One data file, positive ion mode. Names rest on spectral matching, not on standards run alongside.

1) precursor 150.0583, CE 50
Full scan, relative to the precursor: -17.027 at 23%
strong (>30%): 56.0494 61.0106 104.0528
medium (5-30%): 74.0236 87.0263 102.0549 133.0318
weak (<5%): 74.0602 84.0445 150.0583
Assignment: Putatively Methionine (C5H11NO2S, [M+H]+): CSCCC(N)C(=O)O Regioisomers cannot be ruled out by MS2. Class: Carboxylic acids and derivatives. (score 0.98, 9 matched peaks). Retention time: 6.9 min.

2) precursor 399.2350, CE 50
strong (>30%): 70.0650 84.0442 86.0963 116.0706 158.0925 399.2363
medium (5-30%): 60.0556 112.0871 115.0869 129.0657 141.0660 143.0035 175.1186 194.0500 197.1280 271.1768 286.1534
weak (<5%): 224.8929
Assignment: [M+H]+ of C17H30N6O5. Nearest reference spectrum Pyroglutamylisoleucylarginine, CCC(C)C(NC(=O)C1CCC(=O)N1)C(=O)NC(CCCN=C(N)N)C(=O)O; the fit is partial, so an isomer is as likely. (Organic Polymers / Polypeptides). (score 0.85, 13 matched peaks). Retention time: 6.9 min.

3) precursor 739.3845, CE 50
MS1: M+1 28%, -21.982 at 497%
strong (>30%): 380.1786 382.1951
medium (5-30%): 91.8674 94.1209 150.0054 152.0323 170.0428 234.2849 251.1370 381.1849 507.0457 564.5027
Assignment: No confident match or formula. Retention time: 6.9 min.

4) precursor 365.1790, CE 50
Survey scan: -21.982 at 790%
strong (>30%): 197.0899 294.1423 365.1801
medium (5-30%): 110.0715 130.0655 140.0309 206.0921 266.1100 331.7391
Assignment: Likely formula C15H26N4O5 ([M+Na]+, ion C15H26N4NaO5+). Class: Polypeptides. Estimated probability 0.95. Retention time: 6.9 min.
Candidates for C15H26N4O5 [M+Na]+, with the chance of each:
- 0.22 CC(NC(=O)C1CCCN1C(=O)CNC(=O)C(N)C(C)C)C(=O)O (in silico)
- 0.78 none of these

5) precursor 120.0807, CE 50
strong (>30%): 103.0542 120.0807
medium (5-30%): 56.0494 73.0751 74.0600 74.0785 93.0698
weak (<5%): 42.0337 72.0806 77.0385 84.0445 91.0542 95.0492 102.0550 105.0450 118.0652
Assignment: Ion formula C8H10N+; adduct and structure open. Possibly formed in the source. Estimated probability 1.00. Retention time: 7.0 min.

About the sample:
Source: Escherichia coli
Instrument: Thermo Orbitrap Exploris 240
Material: culture supernatant
Time: 2 h
Strain: clinical isolate
Dose: 4x MIC
Title: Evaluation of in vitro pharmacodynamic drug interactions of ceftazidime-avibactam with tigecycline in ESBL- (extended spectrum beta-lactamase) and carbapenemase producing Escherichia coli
